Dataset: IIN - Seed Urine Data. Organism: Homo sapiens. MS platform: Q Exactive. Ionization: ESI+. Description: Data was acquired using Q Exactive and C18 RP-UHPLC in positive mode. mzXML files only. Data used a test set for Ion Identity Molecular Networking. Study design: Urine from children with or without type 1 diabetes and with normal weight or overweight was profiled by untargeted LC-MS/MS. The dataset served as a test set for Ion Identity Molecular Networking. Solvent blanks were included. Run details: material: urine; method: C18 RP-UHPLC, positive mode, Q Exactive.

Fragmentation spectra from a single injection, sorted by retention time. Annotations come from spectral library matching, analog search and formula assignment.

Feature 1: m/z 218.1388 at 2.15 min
strong (>30%): 172.1332 [C9H18NO2+ (loss of CH2O2)] 86.0965 [C5H12N+]
medium (5-30%): 200.0726 199.0964 177.9669 176.0706 163.0754 135.0803 [C9H11O+ (loss of CH9NO3)] 132.1019 [C6H14NO2+ (loss of C4H6O2)] 93.0699 [C7H9+]
-> The ion is C10H20NO4+.

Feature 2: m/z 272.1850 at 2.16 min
strong (>30%): 272.1852 [C14H26NO4+ (precursor)] 58.0656 [C3H8N+]
medium (5-30%): 211.1075 140.1430 [C9H18N+] 126.0913 [C7H12NO+] 123.1168 [C9H15+] 115.0391 [C5H7O3+] 84.0807 [C5H10N+] 81.0700 [C6H9+]
weak (<5%): 61.0400
-> Ion C14H26NO4+, likely [M+H]+ of C14H25NO4; structure open. Class: Fatty Acyls.
Ranked candidates for C14H25NO4 [M+H]+: COC(=O)CCC(=O)OC1CC(C)(C)NC(C)(C)C1: 0.25; CC1(C)CC(OC(=O)CCCC(=O)O)CC(C)(C)N1: 0.23; CC(CC(=O)OC1CC(C)(C)NC(C)(C)C1)C(=O)O: 0.04; other: 0.48

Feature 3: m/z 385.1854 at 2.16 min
strong (>30%): 191.1429 [C13H19O+] 149.0962 [C10H13O+] 149.0597 [C9H9O2+]
medium (5-30%): 209.1535 [C13H21O2+] 209.0807 [C11H13O4+] 191.0706 [C11H11O3+] 173.1324 [C13H17+] 133.1012 [C10H13+] 121.1013 [C9H13+] 69.0338 [C4H5O+]
-> Ion C19H29O8+, likely [M+H]+ of C19H28O8; structure open.

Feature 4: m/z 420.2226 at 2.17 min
strong (>30%): 227.0917 [C11H15O5+] 209.1533 [C13H21O2+] 209.0813 [C11H13O4+] 191.1430 [C13H19O+] 167.0703 [C9H11O3+] 153.0911 [C9H13O2+] 127.0753 [C7H11O2+] 107.0856 [C8H11+] 83.0856 [C6H11+]
medium (5-30%): 85.0285 [C4H5O2+]
-> The ion is C19H34NO9+.

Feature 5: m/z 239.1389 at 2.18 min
strong (>30%): 197.1284 [C10H17N2O2+ (loss of C2H2O)] 134.0964 [C9H12N+]
medium (5-30%): 239.1396 [C12H19N2O3+ (precursor)] 193.1342 [C11H17N2O+ (loss of CH2O2)] 176.1070 [C11H14NO+ (loss of CH5NO2)] 130.0863 [C6H12NO2+] 89.0596 84.0807 [C5H10N+]
weak (<5%): 158.0968 [C11H12N+ (loss of CH7NO3)] 70.0653 [C4H8N+]
-> Ion C12H19N2O3+, likely [M+H]+ of C12H18N2O3; structure open. Class: Carboxylic acids and derivatives.
Ranked candidates for C12H18N2O3 [M+H]+: CC(=O)NC(CCCCn1cccc1)C(=O)O (in silico): 0.13; CC(=O)c1cccn1CCCCC(N)C(=O)O (in silico): 0.06; other: 0.81

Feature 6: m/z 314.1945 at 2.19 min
strong (>30%): 314.1954 [C16H28NO5+ (precursor)] 153.0910 [C9H13O2+] 135.0803 [C9H11O+] 85.0285 [C4H5O2+]
medium (5-30%): 171.1016 [C9H15O3+] 151.0755 [C9H11O2+] 125.0961 [C8H13O+] 107.0855 [C8H11+] 93.0699 [C7H9+] 60.0812 [C3H10N+]
-> [M+H]+ of CAR 9:2;O, C16H27NO5 (rule-based lipid annotation).

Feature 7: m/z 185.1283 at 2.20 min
strong (>30%): 168.1019 [C9H14NO2+ (loss of NH3)] 126.0913 [C7H12NO+ (loss of C2H5NO)]
medium (5-30%): 185.1286 [C9H17N2O2+ (precursor)] 163.0026 149.0961 143.1180 [C7H15N2O+ (loss of C2H2O)] 125.1074 [C7H13N2+ (loss of C2H4O2)] 109.0648 [C7H9O+ (loss of C2H8N2O)] 107.0854 [C8H11+ (loss of CH6N2O2)] 84.9597
-> The ion is C9H17N2O2+.

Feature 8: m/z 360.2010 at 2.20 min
strong (>30%): 360.2016 [C17H30NO7+ (precursor)] 265.1067 [C14H17O5+ (loss of C3H13NO2)] 139.0753 [C8H11O2+]
medium (5-30%): 239.0913 163.0753 [C10H11O2+] 157.0859 [C8H13O3+] 97.0647 [C6H9O+] 86.0965 [C5H12N+] 85.0285 [C4H5O2+] 60.0812 [C3H10N+]
-> Ion C17H30NO7+, likely [M+H]+ of C17H29NO7; structure open. Class: Fatty Acyls.

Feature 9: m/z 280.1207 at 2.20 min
strong (>30%): 120.0113 [C3H6NO2S+] 85.0284 [C4H5O2+]
medium (5-30%): 280.1211 [C11H22NO5S+ (precursor)] 263.0935 [C11H19O5S+ (loss of NH3)] 262.1104 [C11H20NO4S+ (loss of H2O)] 244.0999 [C11H18NO3S+ (loss of 2 H2O)] 216.1053 [C10H18NO2S+ (loss of CH2O2 + H2O)] 204.0438 95.0855 [C7H11+] 74.0061 [C2H4NS+]
-> Ion C11H22NO5S+, likely [M+H]+ of C11H21NO5S; structure open. Class: Carboxylic acids and derivatives.
Ranked candidates for C11H21NO5S [M+H]+: CCCCCC(O)C(SCC(N)C(=O)O)C(=O)O (in silico): 0.15; other: 0.85

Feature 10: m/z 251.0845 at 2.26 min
strong (>30%): 234.0583 [C12H12NO2S+ (loss of NH3)] 216.0478 [C12H10NOS+ (loss of H2O + NH3)]
medium (5-30%): 219.0349 [C11H9NO2S+•] 201.0240 192.0476 [C10H10NOS+ (loss of C2H5NO)] 174.0371 [C10H8NS+ (loss of C2H7NO2)] 169.0522 [C11H7NO+•] 158.0839 157.0760 [C10H9N2+ (loss of C2H6O2S)] 143.0730
-> Ion C12H15N2O2S+, likely [M+H]+ of C12H14N2O2S; structure open.
Ranked candidates for C12H14N2O2S [M+H]+: CSc1[nH]c2ccccc2c1CC(N)C(=O)O (in silico): 0.18; other: 0.82

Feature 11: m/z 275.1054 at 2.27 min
strong (>30%): 116.0705 [C5H10NO2+]
medium (5-30%): 104.0528 [C4H10NS+] 70.0654 [C4H8N+] 56.0499 [C3H6N+]
weak (<5%): 247.1109 160.0425 151.0752 117.0740 105.0698 61.0110
-> Ion C11H19N2O4S+, likely [M+H]+ of C11H18N2O4S; structure open. Class: Carboxylic acids and derivatives.
Ranked candidates for C11H18N2O4S [M+H]+: CSCCC(NC=O)C(=O)N1CCCC1C(=O)O (in silico): 0.23; other: 0.77

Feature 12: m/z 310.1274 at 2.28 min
strong (>30%): 85.0284 [C4H5O2+]
medium (5-30%): 310.1275 [C15H20NO6+ (precursor)] 251.0547 [C12H11O6+ (loss of C3H9N)] 167.0338 [C8H7O4+] 149.0233 [C8H5O3+]
weak (<5%): 144.1018 123.0440 111.0440 86.0316 60.0812
-> The ion is C15H20NO6+.

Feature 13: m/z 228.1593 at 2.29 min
strong (>30%): 228.1594 [C12H22NO3+ (precursor)] 210.1487 [C12H20NO2+ (loss of H2O)] 192.1381 [C12H18NO+ (loss of 2 H2O)]
medium (5-30%): 198.1487 [C11H20NO2+ (loss of CH2O)] 158.9880 113.0596 [C6H9O2+] 109.0647 [C7H9O+] 94.0651 [C6H8N+] 71.0494 [C4H7O+] 70.0654 [C4H8N+]
-> Ion C12H22NO3+, likely [M+H]+ of C12H21NO3; structure open.

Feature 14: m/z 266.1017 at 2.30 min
strong (>30%): 148.0603 [C5H10NO4+ from *NC(CCC(=O)O)C(=O)O] 130.0498 [C5H8NO3+] 91.0542 [C7H7+ benzyl/tropylium] 84.0444 [C4H6NO+]
medium (5-30%): 204.1382 102.0549 [C4H8NO2+] 85.0285 [C4H5O2+]
weak (<5%): 163.1228 163.0026 120.0808
-> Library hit: N-Phenylacetylglutamic acid; C13H15NO5; [M+H]+; O=C(O)CCC(NC(=O)Cc1ccccc1)C(=O)O.

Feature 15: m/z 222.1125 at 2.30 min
strong (>30%): 147.0440 [C9H7O2+ (loss of C3H9NO)] 119.0855 [C9H11+]
medium (5-30%): 194.0925 163.0753 [C10H11O2+ (loss of C2H5NO)] 163.0025 147.0804 [C10H11O+ (loss of C2H5NO2)] 131.0491 [C9H7O+ (loss of C3H9NO2)] 119.0493 [C8H7O+] 91.0542 [C7H7+] 61.0400
-> The ion is C12H16NO3+. Class: Carboxylic acids and derivatives.

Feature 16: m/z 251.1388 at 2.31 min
strong (>30%): 251.1391 [C13H19N2O3+ (precursor)] 192.1017 [C11H14NO2+ (loss of C2H5NO)] 148.1120 [C10H14N+] 146.0963 [C10H12N+] 84.0808 [C5H10N+]
medium (5-30%): 134.0963 [C9H12N+] 130.0861 [C6H12NO2+] 126.0911 [C7H12NO+] 120.0807 [C8H10N+] 94.0651 [C6H8N+]
-> The ion is C13H19N2O3+.

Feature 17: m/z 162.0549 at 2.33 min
strong (>30%): 162.0550 [C9H8NO2+ (precursor)] 118.0651 [C8H8N+ (loss of CO2)]
medium (5-30%): 145.0318 144.0444 [C9H6NO+ (loss of H2O)] 139.0294 116.0519 105.0335 [C7H5O+ (loss of C2H3NO)] 84.9598 73.0109 58.0656
-> Ion C9H8NO2+, likely [M+H]+ of C9H7NO2; structure open.

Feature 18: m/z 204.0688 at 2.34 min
strong (>30%): 162.0583 [C6H12NO2S+ (loss of C2H2O)] 145.0317 [C6H9O2S+ (loss of C2H5NO)]
medium (5-30%): 163.0026 130.0498 [C5H8NO3+ (loss of C3H6S)] 116.0528 [C5H10NS+ (loss of C3H4O3)] 99.0262 [C5H7S+] 84.9597 84.0445 [C4H6NO+] 60.0448 [C2H6NO+] 58.0656 [C3H8N+]
-> The ion is C8H14NO3S+. Class: Carboxylic acids and derivatives.

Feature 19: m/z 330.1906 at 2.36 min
strong (>30%): 330.1908 [C16H28NO6+ (precursor)] 154.0862 [C8H12NO2+] 151.0753 [C9H11O2+] 123.0803 [C8H11O+] 85.0284 [C4H5O2+]
medium (5-30%): 225.1121 [C12H17O4+] 169.0859 [C9H13O3+] 114.0661 95.0855 [C7H11+] 60.0812 [C3H10N+]
-> Level 3: CAR 9:2;O2 | C16H27NO6 | [M+H]+.

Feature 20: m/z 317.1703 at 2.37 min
strong (>30%): 253.1543 [C13H21N2O3+ (loss of CH2O2 + H2O)] 170.1175 [C9H16NO2+] 147.0763 [C5H11N2O3+] 143.1066 [C8H15O2+] 130.0498 [C5H8NO3+] 129.0657 [C5H9N2O2+] 97.1011 [C7H13+] 85.0285 [C4H5O2+] 84.0444 [C4H6NO+]
medium (5-30%): 125.0959 [C8H13O+]
-> Ion C14H25N2O6+, likely [M+H]+ of C14H24N2O6; structure open. Class: Carboxylic acids and derivatives.

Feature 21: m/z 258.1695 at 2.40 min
strong (>30%): 85.0285 [C4H5O2+]
medium (5-30%): 258.1696 [C13H24NO4+ (precursor)] 199.0964 [C10H15O4+ (loss of C3H9N)] 115.0754 [C6H11O2+] 97.0648 [C6H9O+]
weak (<5%): 223.0966 181.0859 69.0702 61.0401 60.0812 [C3H10N+]
-> Fragments are those of a acylcarnitine. Mass fits CAR 6:1, C13H23NO4, as [M+H]+.

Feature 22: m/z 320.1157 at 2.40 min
strong (>30%): 320.1149 [C13H22NO6S+ (precursor)] 199.0964 [C10H15O4+] 181.0859 [C10H13O3+] 163.0753 [C10H11O2+] 144.0444 [C9H6NO+] 135.0804 [C9H11O+]
medium (5-30%): 284.0942 [C13H18NO4S+ (loss of 2 H2O)] 122.0270 [C3H8NO2S+] 117.0698 [C9H9+] 93.0699 [C7H9+]
-> The ion is C13H22NO6S+. Class: Carboxylic acids and derivatives.

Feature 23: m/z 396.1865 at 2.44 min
strong (>30%): 185.1172 [C10H17O3+] 167.1067 [C10H15O2+] 149.0961 [C10H13O+] 121.1011 [C9H13+] 107.0855 [C8H11+]
medium (5-30%): 203.1277 [C10H19O4+] 141.0182 [C6H5O4+] 131.0854 [C10H11+] 97.0648 [C6H9O+] 93.0699 [C7H9+]
-> Ion C16H30NO10+, likely [M+NH4]+ of C16H26O10; structure open.

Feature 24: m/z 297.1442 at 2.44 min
strong (>30%): 279.1337 [C14H19N2O4+ (loss of H2O)] 237.1233 [C12H17N2O3+ (loss of C2H4O2)] 175.1230 [C11H15N2+] 148.1120 [C10H14N+] 122.0600 [C7H8NO+] 61.0400
medium (5-30%): 219.1129 [C12H15N2O2+ (loss of C2H6O3)] 192.1019 [C11H14NO2+] 191.1179 [C11H15N2O+] 82.0653 [C5H8N+]
-> Ion C14H21N2O5+, likely [M+H]+ of C14H20N2O5; structure open.
Ranked candidates for C14H20N2O5 [M+H]+: CC(=O)NC(CCCCn1c(C=O)ccc1CO)C(=O)O (in silico): 0.07; CC(=O)OCc1ccc(C=O)n1CCCCC(N)C(=O)O (in silico): 0.03; other: 0.90

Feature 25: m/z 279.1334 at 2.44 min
strong (>30%): 175.1230 [C11H15N2+] 148.1120 [C10H14N+] 146.0964 [C10H12N+] 134.0964 [C9H12N+] 122.0600 [C7H8NO+] 82.0652 [C5H8N+]
medium (5-30%): 237.1232 [C12H17N2O3+ (loss of C2H2O)] 192.1020 [C11H14NO2+ (loss of C3H5NO2)] 191.1179 [C11H15N2O+ (loss of C3H4O3)] 84.0808 [C5H10N+]
-> Tentative composition C14H19N2O4+.

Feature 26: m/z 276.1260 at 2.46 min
strong (>30%): 259.0996 [C12H19O4S+ (loss of NH3)] 199.0965 [C10H15O4+ (loss of C2H7NS)] 181.0859 [C10H13O3+ (loss of C2H9NOS)] 163.0754 [C10H11O2+] 135.0804 [C9H11O+]
medium (5-30%): 153.0910 [C9H13O2+] 121.0648 [C8H9O+] 117.0698 [C9H9+] 93.0699 [C7H9+] 91.0542 [C7H7+]
-> The ion is C12H22NO4S+.

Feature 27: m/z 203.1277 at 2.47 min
strong (>30%): 149.0962 [C10H13O+ (loss of 3 H2O)] 121.1012 [C9H13+ (loss of CH6O4)] 107.0855 [C8H11+ (loss of C2H8O4)] 93.0699 [C7H9+]
medium (5-30%): 167.1067 [C10H15O2+ (loss of 2 H2O)] 131.0855 [C10H11+ (loss of H8O4)] 97.0648 [C6H9O+] 79.0544 [C6H7+] 71.0494 [C4H7O+] 57.0340 [C3H5O+]
-> Ion C10H19O4+, likely [M+H]+ of C10H18O4; structure open.

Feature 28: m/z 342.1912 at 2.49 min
strong (>30%): 342.1916 [C17H28NO6+ (precursor)] 135.0805 [C9H11O+] 85.0285 [C4H5O2+]
medium (5-30%): 265.1070 [C14H17O5+ (loss of C3H11NO)] 259.0851 181.0860 [C10H13O3+] 169.1337 163.0755 [C10H11O2+] 100.0757 [C5H10NO+] 89.0598 [C4H9O2+]
-> [M+H]+ of CAR 10:3;O2, C17H27NO6 (rule-based lipid annotation).

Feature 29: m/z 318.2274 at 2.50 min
strong (>30%): 318.2273 [C16H32NO5+ (precursor)] 241.1436 [C13H21O4+ (loss of C3H11NO)] 85.0285 [C4H5O2+]
medium (5-30%): 171.0653 [C8H11O4+] 139.1118 [C9H15O+] 111.1169 [C8H15+] 94.0322 77.0058 69.0702 [C5H9+] 60.0812 [C3H10N+]
-> Level 3: CAR 9:0;O | C16H31NO5 | [M+H]+.

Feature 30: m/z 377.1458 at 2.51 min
strong (>30%): 377.1458 [C17H21N4O6+ (precursor)] 243.0876 [C12H11N4O2+ from *n1c2nc(=O)nc(O)c-2nc2cc(C)c(C)cc21]
medium (5-30%): 244.0916 172.0869 [C10H10N3+] 116.0706 99.0441 [C5H7O2+] 69.0339 [C4H5O+] 57.0340 [C3H5O+]
weak (<5%): 359.1345 [C17H19N4O5+ (loss of H2O)] 216.0773 [C11H10N3O2+]
-> Putatively Riboflavin (C17H20N4O6, [M+H]+): Cc1cc2nc3c(O)nc(=O)nc-3n(CC(O)C(O)C(O)CO)c2cc1C. Compound class: Organoheterocyclic compounds > Pteridines and derivatives.
